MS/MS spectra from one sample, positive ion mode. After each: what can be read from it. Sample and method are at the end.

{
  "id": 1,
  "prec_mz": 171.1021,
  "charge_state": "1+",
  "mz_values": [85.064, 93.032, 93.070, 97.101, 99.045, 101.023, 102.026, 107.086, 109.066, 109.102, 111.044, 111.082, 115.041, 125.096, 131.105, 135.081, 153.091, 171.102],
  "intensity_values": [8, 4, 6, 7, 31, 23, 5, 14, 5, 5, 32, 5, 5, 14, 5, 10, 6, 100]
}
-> The ion is C9H15O3+. RT 4.3 min.
Peak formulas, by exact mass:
85.064 = C5H9O+ (loss of C4H6O2)
93.070 = C7H9+ (loss of C2H6O3)
97.101 = C7H13+ (loss of C2H2O3)
99.045 = C5H7O2+ (loss of C4H8O)
101.023 = C4H5O3+ (loss of C5H10)
107.086 = C8H11+ (loss of CH2O2 + H2O)
109.102 = C8H13+ (loss of CH2O3)
111.044 = C6H7O2+ (loss of C3H8O)
125.096 = C8H13O+ (loss of CH2O2)
135.081 = C9H11O+ (loss of 2 H2O)
153.091 = C9H13O2+ (loss of H2O)
171.102 = precursor

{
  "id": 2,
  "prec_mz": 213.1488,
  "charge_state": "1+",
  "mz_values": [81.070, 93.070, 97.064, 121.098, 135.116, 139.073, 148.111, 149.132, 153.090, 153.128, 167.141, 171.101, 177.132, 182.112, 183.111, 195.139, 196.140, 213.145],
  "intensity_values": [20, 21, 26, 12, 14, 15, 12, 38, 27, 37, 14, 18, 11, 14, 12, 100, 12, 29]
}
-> The ion is C12H21O3+. RT 4.4 min.
Peak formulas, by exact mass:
81.070 = C6H9+ (loss of C6H12O3)
93.070 = C7H9+ (loss of C5H12O3)
135.116 = C10H15+ (loss of C2H6O3)
149.132 = C11H17+ (loss of CH2O2 + H2O)
153.090 = C9H13O2+ (loss of C3H8O)
153.128 = C10H17O+ (loss of C2H4O2)
171.101 = C9H15O3+ (loss of C3H6)
195.139 = C12H19O2+ (loss of H2O)
Ranked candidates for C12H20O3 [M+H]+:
Dihydrojasmonic Acid, CCCCCC1C(=O)CCC1CC(=O)O (14%)
not listed (86%)

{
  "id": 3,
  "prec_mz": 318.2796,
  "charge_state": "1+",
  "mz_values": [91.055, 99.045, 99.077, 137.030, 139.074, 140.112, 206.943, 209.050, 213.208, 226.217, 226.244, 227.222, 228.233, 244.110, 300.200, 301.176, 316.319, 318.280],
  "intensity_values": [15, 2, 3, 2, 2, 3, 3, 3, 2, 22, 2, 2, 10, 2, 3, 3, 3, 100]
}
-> The ion is C21H36NO+. RT 4.4 min.
Peak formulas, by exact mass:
91.055 = C7H7+
226.217 = C14H28NO+ (loss of C7H8)
228.233 = C14H30NO+ (loss of C7H6)
318.280 = precursor

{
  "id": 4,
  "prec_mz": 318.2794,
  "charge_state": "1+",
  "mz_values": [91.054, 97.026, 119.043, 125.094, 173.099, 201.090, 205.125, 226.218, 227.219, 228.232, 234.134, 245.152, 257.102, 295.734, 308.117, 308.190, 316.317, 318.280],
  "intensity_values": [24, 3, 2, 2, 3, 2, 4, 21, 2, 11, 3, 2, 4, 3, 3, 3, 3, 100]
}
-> The ion is C21H36NO+. RT 4.5 min.
Peak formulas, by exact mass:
91.054 = C7H7+
226.218 = C14H28NO+ (loss of C7H8)
228.232 = C14H30NO+ (loss of C7H6)
318.280 = precursor

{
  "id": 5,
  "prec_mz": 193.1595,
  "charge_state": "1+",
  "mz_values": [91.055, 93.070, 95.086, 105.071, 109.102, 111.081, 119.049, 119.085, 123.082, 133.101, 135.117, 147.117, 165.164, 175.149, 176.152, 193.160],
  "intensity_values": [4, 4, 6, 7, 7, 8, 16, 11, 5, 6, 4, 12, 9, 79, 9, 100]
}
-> The ion is C13H21O+. RT 4.5 min.
Peak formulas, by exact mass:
91.055 = C7H7+ (loss of C6H14O)
93.070 = C7H9+ (loss of C6H12O)
95.086 = C7H11+ (loss of C6H10O)
105.071 = C8H9+ (loss of C5H12O)
109.102 = C8H13+ (loss of C5H8O)
111.081 = C7H11O+ (loss of C6H10)
119.085 = C9H11+ (loss of C4H10O)
123.082 = C8H11O+ (loss of C5H10)
133.101 = C10H13+ (loss of C3H8O)
135.117 = C10H15+ (loss of C3H6O)
147.117 = C11H15+ (loss of C2H6O)
165.164 = C12H21+ (loss of CO)
175.149 = C13H19+ (loss of H2O)
193.160 = precursor

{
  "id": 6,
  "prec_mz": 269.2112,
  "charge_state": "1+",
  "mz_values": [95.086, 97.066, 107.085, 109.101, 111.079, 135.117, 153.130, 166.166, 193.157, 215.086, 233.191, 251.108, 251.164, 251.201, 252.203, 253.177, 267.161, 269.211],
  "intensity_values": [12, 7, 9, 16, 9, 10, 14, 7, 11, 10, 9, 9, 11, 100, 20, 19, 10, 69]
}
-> The ion is C16H29O3+. RT 4.8 min.
Peak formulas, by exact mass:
95.086 = C7H11+ (loss of C9H18O3)
97.066 = C6H9O+ (loss of C10H20O2)
107.085 = C8H11+ (loss of C8H18O3)
109.101 = C8H13+ (loss of C8H16O3)
111.079 = C7H11O+ (loss of C9H18O2)
135.117 = C10H15+ (loss of C6H14O3)
193.157 = C13H21O+ (loss of C3H8O2)
233.191 = C16H25O+ (loss of 2 H2O)
251.201 = C16H27O2+ (loss of H2O)
269.211 = precursor
Ranked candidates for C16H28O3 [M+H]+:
4-hydroxy-2-undecyl-2,3-dihydropyran-6-one, CCCCCCCCCCCC1CC(O)=CC(=O)O1 (5%)
Pseudopyronine A, CCCCCCC1=C(O)CC(CCCCC)OC1=O (5%)
NP45, CC1(C)CCCC2(C)C1CCC(C)(O)C2CC(=O)O (3%)
not listed (87%)

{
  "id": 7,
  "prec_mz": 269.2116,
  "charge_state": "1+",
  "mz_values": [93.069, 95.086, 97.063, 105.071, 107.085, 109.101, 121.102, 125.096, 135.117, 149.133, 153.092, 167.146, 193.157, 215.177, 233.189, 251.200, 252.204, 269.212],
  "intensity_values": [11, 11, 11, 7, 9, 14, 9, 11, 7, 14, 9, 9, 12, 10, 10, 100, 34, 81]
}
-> The ion is C16H29O3+. RT 4.9 min.
Peak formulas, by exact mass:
93.069 = C7H9+ (loss of C9H20O3)
95.086 = C7H11+ (loss of C9H18O3)
107.085 = C8H11+ (loss of C8H18O3)
109.101 = C8H13+ (loss of C8H16O3)
121.102 = C9H13+ (loss of C7H16O3)
125.096 = C8H13O+ (loss of C8H16O2)
135.117 = C10H15+ (loss of C6H14O3)
149.133 = C11H17+ (loss of C5H12O3)
153.092 = C9H13O2+ (loss of C7H16O)
233.189 = C16H25O+ (loss of 2 H2O)
251.200 = C16H27O2+ (loss of H2O)
269.212 = precursor

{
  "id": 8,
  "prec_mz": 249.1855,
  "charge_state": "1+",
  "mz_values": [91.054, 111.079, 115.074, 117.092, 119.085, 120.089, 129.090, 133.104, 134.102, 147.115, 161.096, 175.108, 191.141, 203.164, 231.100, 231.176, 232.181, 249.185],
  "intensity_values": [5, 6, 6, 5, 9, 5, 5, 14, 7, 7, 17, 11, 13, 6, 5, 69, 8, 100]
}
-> The ion is C16H25O2+. RT 5.0 min.
Peak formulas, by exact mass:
91.054 = C7H7+ (loss of C9H18O2)
119.085 = C9H11+ (loss of C7H14O2)
161.096 = C11H13O+ (loss of C5H12O)
231.176 = C16H23O+ (loss of H2O)
249.185 = precursor

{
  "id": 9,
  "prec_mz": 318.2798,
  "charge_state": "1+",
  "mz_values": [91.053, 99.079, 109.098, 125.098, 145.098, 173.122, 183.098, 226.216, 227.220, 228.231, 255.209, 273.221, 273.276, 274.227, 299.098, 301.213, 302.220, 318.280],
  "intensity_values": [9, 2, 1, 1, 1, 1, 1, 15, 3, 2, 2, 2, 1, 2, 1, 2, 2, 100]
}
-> The ion is C21H36NO+. RT 5.0 min.
Peak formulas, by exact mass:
91.053 = C7H7+
226.216 = C14H28NO+ (loss of C7H8)
228.231 = C14H30NO+ (loss of C7H6)
255.209 = C19H27+ (loss of C2H9NO)
273.221 = C19H29O+ (loss of C2H7N)
318.280 = precursor

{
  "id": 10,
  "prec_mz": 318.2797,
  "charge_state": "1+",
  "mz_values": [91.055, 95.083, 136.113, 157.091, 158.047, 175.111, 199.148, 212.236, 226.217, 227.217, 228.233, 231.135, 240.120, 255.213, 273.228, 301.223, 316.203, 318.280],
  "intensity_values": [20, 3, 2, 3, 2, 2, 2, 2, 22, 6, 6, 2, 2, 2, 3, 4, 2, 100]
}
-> The ion is C21H36NO+. RT 5.1 min.
Peak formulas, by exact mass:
91.055 = C7H7+
136.113 = C9H14N+ (loss of C12H22O)
175.111 = C12H15O+ (loss of C9H21N)
226.217 = C14H28NO+ (loss of C7H8)
228.233 = C14H30NO+ (loss of C7H6)
318.280 = precursor

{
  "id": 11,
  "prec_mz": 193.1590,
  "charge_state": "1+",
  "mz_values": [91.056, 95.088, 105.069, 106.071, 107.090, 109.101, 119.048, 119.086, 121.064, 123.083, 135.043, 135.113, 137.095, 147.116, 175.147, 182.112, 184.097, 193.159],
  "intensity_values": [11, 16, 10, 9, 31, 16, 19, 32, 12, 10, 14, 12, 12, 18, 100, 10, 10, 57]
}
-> The ion is C13H21O+. RT 5.1 min.
Peak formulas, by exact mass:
109.101 = C8H13+ (loss of C5H8O)
119.086 = C9H11+ (loss of C4H10O)
121.064 = C8H9O+ (loss of C5H12)
137.095 = C9H13O+ (loss of C4H8)
147.116 = C11H15+ (loss of C2H6O)
175.147 = C13H19+ (loss of H2O)
193.159 = precursor
Ranked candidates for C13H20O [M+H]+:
Cycloionone, CC1=CC=C2C(C)(C)CCCC2(C)O1 (23%)
Isospirene, CC1=CCC(C)C(C)C12C=CC(C)O2 (18%)
5,5,8a-trimethyl-3,6,7,8-tetrahydro-2H-naphthalen-1-one, CC1(C)CCCC2(C)C(=O)CCC=C12 (6%)
4-(2,6,6-trimethylcyclohexa-1,3-dien-1-yl)but-3-en-2-ol, CC1=C(C=CC(C)O)C(C)(C)CC=C1 (3%)
not listed (50%)

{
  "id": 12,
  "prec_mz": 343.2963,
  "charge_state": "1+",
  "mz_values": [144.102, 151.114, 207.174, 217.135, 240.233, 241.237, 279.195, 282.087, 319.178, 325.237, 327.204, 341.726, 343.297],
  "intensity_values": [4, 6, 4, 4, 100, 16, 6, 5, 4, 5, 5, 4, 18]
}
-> The ion is C19H39N2O3+. RT 5.2 min.
Peak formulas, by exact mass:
144.102 = C7H14NO2+ (loss of C12H25NO)
240.233 = C15H30NO+ (loss of C4H9NO2)
343.297 = precursor

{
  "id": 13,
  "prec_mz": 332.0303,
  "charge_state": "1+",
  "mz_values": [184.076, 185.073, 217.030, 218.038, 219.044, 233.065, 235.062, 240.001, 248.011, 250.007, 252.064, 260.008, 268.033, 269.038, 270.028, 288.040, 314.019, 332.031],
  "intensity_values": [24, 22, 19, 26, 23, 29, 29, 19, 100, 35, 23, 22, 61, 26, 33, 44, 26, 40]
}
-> Likely formula C14H9ClF3NO3 ([M+H]+, ion C14H10ClF3NO3+). RT 5.3 min.
Peak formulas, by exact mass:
184.076 = C12H10NO+ (loss of C2ClF3O2)
217.030 = C12H6FO3+ (loss of C2H4ClF2N)
219.044 = C12H10ClNO+•
248.011 = C12H7ClNO3+ (loss of C2H3F3)
252.064 = C13H9F3NO+ (loss of CHClO2)
268.033 = C13H9ClF2NO+ (loss of CHFO2)
270.028 = C13H8ClF3N+ (loss of CH2O3)
288.040 = C13H10ClF3NO+ (loss of CO2)
314.019 = C14H8ClF3NO2+ (loss of H2O)
332.031 = precursor
Ranked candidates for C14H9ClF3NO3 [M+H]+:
8-hydroxyefavirenz, O=C1Nc2c(O)cc(Cl)cc2C(C#CC2CC2)(C(F)(F)F)O1 (21%)
O=C1Nc2cc(O)c(Cl)cc2C(C#CC2CC2)(C(F)(F)F)O1 (9%)
not listed (70%)

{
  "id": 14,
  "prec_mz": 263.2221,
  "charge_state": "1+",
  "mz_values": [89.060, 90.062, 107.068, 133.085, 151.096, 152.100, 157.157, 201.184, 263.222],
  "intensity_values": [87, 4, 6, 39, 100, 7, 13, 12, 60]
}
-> Likely formula C14H30O4 ([M+H]+, ion C14H31O4+). RT 5.4 min.
Peak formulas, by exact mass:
151.096 = C6H15O4+ (loss of C8H16)
201.184 = C12H25O2+ (loss of C2H6O2)
263.222 = precursor
Ranked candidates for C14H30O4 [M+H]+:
2-[2-(2-octoxyethoxy)ethoxy]ethanol, CCCCCCCCOCCOCCOCCO (50%)
2-[2-[2-(2-ethylhexoxy)ethoxy]ethoxy]ethanol, CCCCC(CC)COCCOCCOCCO (4%)
not listed (46%)

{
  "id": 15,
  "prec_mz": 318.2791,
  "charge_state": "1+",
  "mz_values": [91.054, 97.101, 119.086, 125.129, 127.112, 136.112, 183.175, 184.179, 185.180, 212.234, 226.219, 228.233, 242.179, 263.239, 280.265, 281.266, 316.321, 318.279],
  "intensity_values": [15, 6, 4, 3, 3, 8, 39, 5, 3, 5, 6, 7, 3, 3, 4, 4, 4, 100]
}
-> The ion is C21H36NO+. RT 5.4 min.
Peak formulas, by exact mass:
91.054 = C7H7+
97.101 = C7H13+
119.086 = C9H11+ (loss of C12H25NO)
127.112 = C8H15O+ (loss of C13H21N)
136.112 = C9H14N+ (loss of C12H22O)
183.175 = C12H23O+ (loss of C9H13N)
228.233 = C14H30NO+ (loss of C7H6)
318.279 = precursor

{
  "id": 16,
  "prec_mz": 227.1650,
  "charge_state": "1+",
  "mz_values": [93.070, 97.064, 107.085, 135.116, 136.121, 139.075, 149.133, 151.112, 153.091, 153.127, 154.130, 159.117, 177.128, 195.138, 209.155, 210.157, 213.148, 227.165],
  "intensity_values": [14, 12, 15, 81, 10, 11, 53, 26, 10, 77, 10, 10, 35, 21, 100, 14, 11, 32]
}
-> Level 3: related to the [M+H]+ ion of Methyl jasmonate, CCC=CCC1C(=O)CCC1CC(=O)OC, with +H2 (+2.0157 Da). Likely C13H22O3, observed as [M+H]+. The link is tentative. RT 5.5 min.
Peak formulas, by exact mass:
93.070 = C7H9+ (loss of C6H14O3)
107.085 = C8H11+ (loss of C5H12O3)
135.116 = C10H15+ (loss of C3H8O3)
139.075 = C8H11O2+ (loss of C5H12O)
149.133 = C11H17+ (loss of C2H6O3)
151.112 = C10H15O+ (loss of C3H8O2)
153.091 = C9H13O2+ (loss of C4H10O)
153.127 = C10H17O+ (loss of C3H6O2)
177.128 = C12H17O+ (loss of CH6O2)
195.138 = C12H19O2+ (loss of CH4O)
209.155 = C13H21O2+ (loss of H2O)
213.148 = C12H21O3+ (loss of CH2)
227.165 = precursor

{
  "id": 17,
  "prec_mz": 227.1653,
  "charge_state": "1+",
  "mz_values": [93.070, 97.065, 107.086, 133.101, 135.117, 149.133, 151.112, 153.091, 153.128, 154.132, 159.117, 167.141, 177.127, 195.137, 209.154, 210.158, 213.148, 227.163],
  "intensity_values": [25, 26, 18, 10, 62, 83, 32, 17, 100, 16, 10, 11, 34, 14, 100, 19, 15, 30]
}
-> Likely formula C13H22O3 ([M+H]+, ion C13H23O3+). RT 5.5 min.
Peak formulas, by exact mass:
93.070 = C7H9+ (loss of C6H14O3)
97.065 = C6H9O+ (loss of C7H14O2)
107.086 = C8H11+ (loss of C5H12O3)
133.101 = C10H13+ (loss of C3H10O3)
135.117 = C10H15+ (loss of C3H8O3)
149.133 = C11H17+ (loss of C2H6O3)
151.112 = C10H15O+ (loss of C3H8O2)
153.091 = C9H13O2+ (loss of C4H10O)
153.128 = C10H17O+ (loss of C3H6O2)
159.117 = C12H15+ (loss of CH8O3)
177.127 = C12H17O+ (loss of CH6O2)
195.137 = C12H19O2+ (loss of CH4O)
209.154 = C13H21O2+ (loss of H2O)
213.148 = C12H21O3+ (loss of CH2)
227.163 = precursor
Ranked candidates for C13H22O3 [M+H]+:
Methyl dihydrojasmonate, CCCCCC1C(=O)CCC1CC(=O)OC (42%)
not listed (58%)

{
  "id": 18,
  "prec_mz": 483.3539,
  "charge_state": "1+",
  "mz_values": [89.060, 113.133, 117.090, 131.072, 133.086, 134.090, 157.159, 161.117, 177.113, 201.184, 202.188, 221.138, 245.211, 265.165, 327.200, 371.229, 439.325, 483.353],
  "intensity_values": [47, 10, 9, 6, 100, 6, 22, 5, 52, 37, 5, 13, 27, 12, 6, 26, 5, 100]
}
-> Likely formula C24H50O9 ([M+H]+, ion C24H51O9+). RT 5.5 min.
Peak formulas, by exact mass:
89.060 = C4H9O2+
113.133 = C8H17+
117.090 = C6H13O2+
133.086 = C6H13O3+
157.159 = C10H21O+
161.117 = C8H17O3+
177.113 = C8H17O4+
201.184 = C12H25O2+
221.138 = C10H21O5+
245.211 = C14H29O3+
265.165 = C12H25O6+
327.200 = C14H31O8+ (loss of C10H20O)
371.229 = C16H35O9+ (loss of C8H16)
439.325 = C22H47O8+ (loss of C2H4O)
483.353 = precursor
Ranked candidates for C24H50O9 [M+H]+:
CCCCCCCCOCCOCCOCCOCCOCCOCCOCCOCCO (27%)
not listed (73%)

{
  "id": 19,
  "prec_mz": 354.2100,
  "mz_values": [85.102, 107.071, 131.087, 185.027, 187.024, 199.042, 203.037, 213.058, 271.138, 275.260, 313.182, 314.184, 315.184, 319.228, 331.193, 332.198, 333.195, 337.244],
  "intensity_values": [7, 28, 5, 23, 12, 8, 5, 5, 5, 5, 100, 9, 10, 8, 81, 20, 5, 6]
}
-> Unknown. RT 5.6 min.

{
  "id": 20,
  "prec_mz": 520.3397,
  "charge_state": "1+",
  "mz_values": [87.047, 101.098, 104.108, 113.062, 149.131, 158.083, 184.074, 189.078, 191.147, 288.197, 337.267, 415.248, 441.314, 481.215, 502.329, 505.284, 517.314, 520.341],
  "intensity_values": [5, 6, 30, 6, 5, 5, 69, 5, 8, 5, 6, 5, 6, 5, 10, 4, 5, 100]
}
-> Level 3: LPC 18:2 | C26H50NO7P | [M+H]+. Double-bond position and branching are not determined. RT 6.0 min.
Peak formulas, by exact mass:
104.108 = C5H14NO+
184.074 = C5H15NO4P+
441.314 = C25H46O4P+ (loss of CH5NO3)
502.329 = C26H49NO6P+ (loss of H2O)
520.341 = precursor

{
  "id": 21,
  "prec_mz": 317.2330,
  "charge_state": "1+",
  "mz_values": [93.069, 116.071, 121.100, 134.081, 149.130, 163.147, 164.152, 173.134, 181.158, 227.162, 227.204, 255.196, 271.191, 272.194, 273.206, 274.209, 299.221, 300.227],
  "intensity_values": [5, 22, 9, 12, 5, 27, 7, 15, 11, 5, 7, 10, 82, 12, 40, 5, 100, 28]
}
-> Likely formula C17H32O5 ([M+H]+, ion C17H33O5+). RT 6.1 min.
Peak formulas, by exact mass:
93.069 = C7H9+
121.100 = C9H13+ (loss of C8H20O5)
163.147 = C12H19+ (loss of C5H14O5)
173.134 = C13H17+ (loss of C4H16O5)
181.158 = C12H21O+ (loss of C5H12O4)
255.196 = C15H27O3+ (loss of C2H6O2)
271.191 = C15H27O4+ (loss of C2H6O)
273.206 = C15H29O4+ (loss of C2H4O)
299.221 = C17H31O4+ (loss of H2O)
Ranked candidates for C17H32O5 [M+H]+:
CCOC(=O)CCCCCCCCCCCC(=O)OCCO (in silico) (10%)
not listed (90%)

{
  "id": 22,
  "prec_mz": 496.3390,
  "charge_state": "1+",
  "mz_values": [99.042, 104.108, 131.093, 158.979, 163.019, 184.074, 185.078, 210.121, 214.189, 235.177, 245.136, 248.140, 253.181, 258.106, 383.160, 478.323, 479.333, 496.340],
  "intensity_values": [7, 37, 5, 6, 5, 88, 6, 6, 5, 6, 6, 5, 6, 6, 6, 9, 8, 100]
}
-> [M+H]+ of LPC 16:0, C24H50NO7P (rule-based lipid annotation). RT 6.2 min.
Peak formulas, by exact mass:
104.108 = C5H14NO+
184.074 = C5H15NO4P+
248.140 = C11H23NO3P+
253.181 = C15H25O3+
496.340 = precursor

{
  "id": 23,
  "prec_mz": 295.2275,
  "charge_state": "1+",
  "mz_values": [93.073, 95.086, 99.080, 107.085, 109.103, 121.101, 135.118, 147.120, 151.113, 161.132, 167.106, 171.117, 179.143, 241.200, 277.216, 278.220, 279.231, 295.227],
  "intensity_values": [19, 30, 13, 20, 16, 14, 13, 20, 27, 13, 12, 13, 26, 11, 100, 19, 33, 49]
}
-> The ion is C18H31O3+. RT 6.4 min.
Peak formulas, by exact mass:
95.086 = C7H11+
99.080 = C6H11O+ (loss of C12H20O2)
107.085 = C8H11+ (loss of C10H20O3)
121.101 = C9H13+ (loss of C9H18O3)
161.132 = C12H17+ (loss of C6H14O3)
167.106 = C10H15O2+ (loss of C8H16O)
179.143 = C12H19O+ (loss of C6H12O2)
277.216 = C18H29O2+ (loss of H2O)
295.227 = precursor

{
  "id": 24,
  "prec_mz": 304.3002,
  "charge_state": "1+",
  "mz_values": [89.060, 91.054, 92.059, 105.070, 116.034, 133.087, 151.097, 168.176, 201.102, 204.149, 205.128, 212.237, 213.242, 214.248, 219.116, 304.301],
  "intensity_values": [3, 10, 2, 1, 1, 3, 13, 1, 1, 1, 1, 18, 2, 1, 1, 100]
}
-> The ion is C21H38N+. Likely class: Benzene and substituted derivatives. RT 6.5 min.
Peak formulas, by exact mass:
91.054 = C7H7+
105.070 = C8H9+ (loss of C13H29N)
168.176 = C11H22N+ (loss of C10H16)
212.237 = C14H30N+ (loss of C7H8)
304.301 = precursor

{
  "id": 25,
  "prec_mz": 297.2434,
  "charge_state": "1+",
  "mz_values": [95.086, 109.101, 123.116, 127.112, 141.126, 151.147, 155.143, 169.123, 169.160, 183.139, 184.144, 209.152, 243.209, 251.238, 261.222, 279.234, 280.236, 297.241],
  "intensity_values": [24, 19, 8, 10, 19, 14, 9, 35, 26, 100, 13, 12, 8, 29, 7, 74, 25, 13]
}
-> The ion is C18H33O3+. RT 6.7 min.
Peak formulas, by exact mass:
95.086 = C7H11+
109.101 = C8H13+ (loss of C10H20O3)
123.116 = C9H15+ (loss of C9H18O3)
127.112 = C8H15O+ (loss of C10H18O2)
141.126 = C9H17O+ (loss of C9H16O2)
155.143 = C10H19O+ (loss of C8H14O2)
169.123 = C10H17O2+ (loss of C8H16O)
183.139 = C11H19O2+ (loss of C7H14O)
251.238 = C17H31O+ (loss of CH2O2)
261.222 = C18H29O+ (loss of 2 H2O)
297.241 = precursor

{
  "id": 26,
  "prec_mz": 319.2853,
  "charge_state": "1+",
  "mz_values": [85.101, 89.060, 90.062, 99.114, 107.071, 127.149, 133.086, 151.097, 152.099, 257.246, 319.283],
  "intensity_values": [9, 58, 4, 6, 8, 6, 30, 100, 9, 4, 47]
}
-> C18H38O4, [M+H]+: Triethylene Glycol Monododecyl Ether or an isomer (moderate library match). CCCCCCCCCCCCOCCOCCOCCO Chain, branch and double-bond positions are not determined. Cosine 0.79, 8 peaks. RT 7.0 min.
Peak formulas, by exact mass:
85.101 = C6H13+
107.071 = C4H11O3+
151.097 = C6H15O4+ (loss of C12H24)
319.283 = precursor

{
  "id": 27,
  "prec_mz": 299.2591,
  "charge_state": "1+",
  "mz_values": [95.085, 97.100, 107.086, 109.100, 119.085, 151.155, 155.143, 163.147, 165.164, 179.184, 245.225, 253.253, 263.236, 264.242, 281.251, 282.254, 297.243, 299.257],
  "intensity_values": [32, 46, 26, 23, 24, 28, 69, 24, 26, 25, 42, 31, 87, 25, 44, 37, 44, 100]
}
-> Tentative composition C18H35O3+. RT 7.0 min.
Peak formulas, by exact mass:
95.085 = C7H11+
97.100 = C7H13+
107.086 = C8H11+ (loss of C10H24O3)
119.085 = C9H11+ (loss of C9H24O3)
155.143 = C10H19O+ (loss of C8H16O2)
163.147 = C12H19+ (loss of C6H16O3)
165.164 = C12H21+ (loss of C6H14O3)
245.225 = C18H29+ (loss of 3 H2O)
253.253 = C17H33O+ (loss of CH2O2)
263.236 = C18H31O+ (loss of 2 H2O)
299.257 = precursor

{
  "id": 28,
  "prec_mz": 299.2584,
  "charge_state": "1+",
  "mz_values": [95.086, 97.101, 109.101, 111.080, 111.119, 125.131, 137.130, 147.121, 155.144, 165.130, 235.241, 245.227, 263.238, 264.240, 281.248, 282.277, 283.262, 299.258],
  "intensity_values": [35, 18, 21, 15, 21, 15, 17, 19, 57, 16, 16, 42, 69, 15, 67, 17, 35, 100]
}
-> The ion is C18H35O3+. RT 7.0 min.
Peak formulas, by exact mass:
95.086 = C7H11+
97.101 = C7H13+
109.101 = C8H13+ (loss of C10H22O3)
111.080 = C7H11O+ (loss of C11H24O2)
155.144 = C10H19O+ (loss of C8H16O2)
235.241 = C17H31+ (loss of CH2O2 + H2O)
245.227 = C18H29+ (loss of 3 H2O)
263.238 = C18H31O+ (loss of 2 H2O)
281.248 = C18H33O2+ (loss of H2O)
299.258 = precursor
Ranked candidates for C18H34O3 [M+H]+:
FA 18:1+1O, CCCCCCCCC1OC1CCCCCCCC(=O)O (24%)
12-Oxooctadecanoic acid, CCCCCCC(=O)CCCCCCCCCCC(=O)O (4%)
not listed (72%)

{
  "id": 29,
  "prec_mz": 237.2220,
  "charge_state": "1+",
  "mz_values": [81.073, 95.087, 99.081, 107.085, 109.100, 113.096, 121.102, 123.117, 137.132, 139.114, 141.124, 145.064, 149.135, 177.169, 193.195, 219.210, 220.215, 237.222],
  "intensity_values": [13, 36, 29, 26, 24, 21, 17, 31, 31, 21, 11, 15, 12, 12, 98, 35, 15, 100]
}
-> Likely formula C16H28O ([M+H]+, ion C16H29O+). RT 7.1 min.
Peak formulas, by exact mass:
99.081 = C6H11O+ (loss of C10H18)
107.085 = C8H11+ (loss of C8H18O)
109.100 = C8H13+ (loss of C8H16O)
113.096 = C7H13O+ (loss of C9H16)
123.117 = C9H15+ (loss of C7H14O)
137.132 = C10H17+ (loss of C6H12O)
193.195 = C14H25+ (loss of C2H4O)
219.210 = C16H27+ (loss of H2O)
237.222 = precursor

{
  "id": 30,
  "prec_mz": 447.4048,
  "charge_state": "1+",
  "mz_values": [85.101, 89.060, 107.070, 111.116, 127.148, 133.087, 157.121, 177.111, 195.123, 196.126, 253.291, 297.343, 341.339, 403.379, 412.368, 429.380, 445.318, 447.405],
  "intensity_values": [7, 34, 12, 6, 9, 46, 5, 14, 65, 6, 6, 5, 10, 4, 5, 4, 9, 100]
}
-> Likely formula C26H54O5 ([M+H]+, ion C26H55O5+). RT 8.9 min.
Peak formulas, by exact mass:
85.101 = C6H13+
107.070 = C4H11O3+
111.116 = C8H15+
127.148 = C9H19+
195.123 = C8H19O5+
253.291 = C18H37+ (loss of C8H18O5)
403.379 = C24H51O4+ (loss of C2H4O)
447.405 = precursor
Ranked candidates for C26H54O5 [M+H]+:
2-[2-[2-(2-octadecoxyethoxy)ethoxy]ethoxy]ethanol, CCCCCCCCCCCCCCCCCCOCCOCCOCCOCCO (49%)
not listed (51%)

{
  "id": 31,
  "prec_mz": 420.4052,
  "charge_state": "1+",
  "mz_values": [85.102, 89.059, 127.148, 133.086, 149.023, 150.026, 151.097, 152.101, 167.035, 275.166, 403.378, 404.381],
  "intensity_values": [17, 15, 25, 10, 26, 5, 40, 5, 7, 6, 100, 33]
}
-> Likely formula C24H50O4 ([M+NH4]+, ion C24H54NO4+). RT 9.0 min.
Peak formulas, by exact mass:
85.102 = C6H13+
127.148 = C9H19+
151.097 = C6H15O4+
403.378 = C24H51O4+ (loss of NH3)
Ranked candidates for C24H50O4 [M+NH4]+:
2-[2-(2-octadecoxyethoxy)ethoxy]ethanol, CCCCCCCCCCCCCCCCCCOCCOCCOCCO (50%)
CC(C)CCCCCCCCCCCCCCCOCCOCCOCCO (in silico) (3%)
not listed (47%)

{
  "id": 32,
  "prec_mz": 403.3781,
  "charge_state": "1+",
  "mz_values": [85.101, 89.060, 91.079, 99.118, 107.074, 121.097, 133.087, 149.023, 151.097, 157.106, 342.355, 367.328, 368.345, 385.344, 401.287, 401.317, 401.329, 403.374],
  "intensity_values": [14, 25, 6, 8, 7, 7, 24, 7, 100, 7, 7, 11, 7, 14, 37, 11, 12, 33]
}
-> Likely formula C24H50O4 ([M+H]+, ion C24H51O4+). RT 9.0 min.
Peak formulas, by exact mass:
85.101 = C6H13+
151.097 = C6H15O4+
403.374 = precursor
Ranked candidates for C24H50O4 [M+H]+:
2-[2-(2-octadecoxyethoxy)ethoxy]ethanol, CCCCCCCCCCCCCCCCCCOCCOCCOCCO (38%)
1-[2-[2-(2-nonoxyethoxy)ethoxy]ethoxy]nonane, CCCCCCCCCOCCOCCOCCOCCCCCCCCC (4%)
CCCCCCCCCCCC(OCCOCCOCCO)C(C)CC(C)C (3%)
not listed (55%)

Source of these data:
Listed for the study as a whole: Homo sapiens, environmental samples
Mass spectrometer: maXis
Preparation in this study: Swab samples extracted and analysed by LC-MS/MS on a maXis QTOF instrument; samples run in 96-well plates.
Material: house floor surface
Project: Amazon skin and environmental samples
Keywords: Amazon, skin, environment
